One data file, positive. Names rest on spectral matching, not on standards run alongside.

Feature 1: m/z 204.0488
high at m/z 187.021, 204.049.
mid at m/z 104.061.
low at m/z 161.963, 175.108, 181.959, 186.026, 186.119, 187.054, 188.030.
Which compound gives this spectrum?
Composition C8H11FNO2S+; not identified further. Confidence 0.96. Retention time: 121 s.
Peak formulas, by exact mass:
- m/z 104.061 C8H8+•
- m/z 187.021 C8H8FO2S+ (NH3 lost)
- m/z 204.049 C8H11FNO2S+ precursor

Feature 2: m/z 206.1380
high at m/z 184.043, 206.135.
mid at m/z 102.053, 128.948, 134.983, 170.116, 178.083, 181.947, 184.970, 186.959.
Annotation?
Not annotated. Retention time: 152 s.

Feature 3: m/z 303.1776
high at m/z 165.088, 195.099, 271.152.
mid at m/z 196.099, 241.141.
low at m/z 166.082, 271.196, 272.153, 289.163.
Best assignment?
Composition C11H23N6O4+; not identified further. Confidence 0.90. Retention time: 163 s.
Peak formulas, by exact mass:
- m/z 195.099 C9H13N3O2+•
- m/z 241.141 C9H17N6O2+ (C2H6O2 lost)
- m/z 271.152 C10H19N6O3+ (CH4O lost)

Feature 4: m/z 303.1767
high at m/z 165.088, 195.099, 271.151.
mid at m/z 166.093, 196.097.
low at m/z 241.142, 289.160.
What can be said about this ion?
Composition C11H23N6O4+; not identified further. Confidence 0.90. Retention time: 164 s.
Peak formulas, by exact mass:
- m/z 195.099 C9H13N3O2+•
- m/z 271.151 C10H19N6O3+ (CH4O lost)

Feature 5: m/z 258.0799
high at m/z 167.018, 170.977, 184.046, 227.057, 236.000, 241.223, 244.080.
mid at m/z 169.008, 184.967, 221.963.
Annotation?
Not annotated. Retention time: 174 s.

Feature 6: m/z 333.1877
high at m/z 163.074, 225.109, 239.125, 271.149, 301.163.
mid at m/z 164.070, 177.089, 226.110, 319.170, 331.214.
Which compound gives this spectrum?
Ion C12H25N6O5+, likely [M+H]+ of C12H24N6O5; structure open. Confidence 0.92. Retention time: 190 s.
Ranked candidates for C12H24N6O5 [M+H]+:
- COCN(COC)c1nc(NCO)nc(N(COC)COC)n1: 0.47
- COCNc1nc(N(CO)COC)nc(N(COC)COC)n1: 0.30
- none of these: 0.23
Peak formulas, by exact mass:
- m/z 164.070 C9H10NO2+
- m/z 177.089 C9H11N3O+•
- m/z 239.125 C9H15N6O2+ (C3H10O3 lost)
- m/z 301.163 C11H21N6O4+ (CH4O lost)
- m/z 319.170 C11H23N6O5+ (CH2 lost)

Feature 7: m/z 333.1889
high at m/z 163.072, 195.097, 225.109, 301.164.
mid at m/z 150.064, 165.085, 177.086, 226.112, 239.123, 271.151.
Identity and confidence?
Ion C12H25N6O5+, likely [M+H]+ of C12H24N6O5; structure open. Confidence 0.93. Retention time: 192 s.
Ranked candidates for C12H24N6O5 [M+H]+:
- COCN(COC)c1nc(NCO)nc(N(COC)COC)n1: 0.47
- COCNc1nc(N(CO)COC)nc(N(COC)COC)n1: 0.30
- none of these: 0.23
Peak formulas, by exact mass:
- m/z 177.086 C6H13N2O4+
- m/z 195.097 C6H15N2O5+
- m/z 225.109 C10H15N3O3+•
- m/z 271.151 C10H19N6O3+ (C2H6O2 lost)

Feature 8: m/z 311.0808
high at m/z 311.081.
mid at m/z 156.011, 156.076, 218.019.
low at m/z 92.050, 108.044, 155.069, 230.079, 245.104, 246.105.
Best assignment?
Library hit: Sulfadimethoxine; C12H14N4O4S; [M+H]+; COc1cc(NS(=O)(=O)c2ccc(N)cc2)nc(OC)n1. Belongs to Benzenoids > Benzene and substituted derivatives. Retention time: 202 s.
Peak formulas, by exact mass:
- m/z 92.050 C6H6N+
- m/z 108.044 C6H6NO+
- m/z 155.069 C8H11O3+
- m/z 156.011 C6H6NO2S+
- m/z 156.076 C6H10N3O2+
- m/z 245.104 C12H13N4O2+ (H2O2S lost)
- m/z 311.081 C12H15N4O4S+ precursor

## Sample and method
Organism or sample type: Homo sapiens
MS platform: maXis
Method: C18 reverse phase, ESI positive, maXis
Extract: methanol-water (4:1)
Material: saliva
Dentition stage: Mixed
Clinical group: severe dental caries
Data set: Children Saliva
Repository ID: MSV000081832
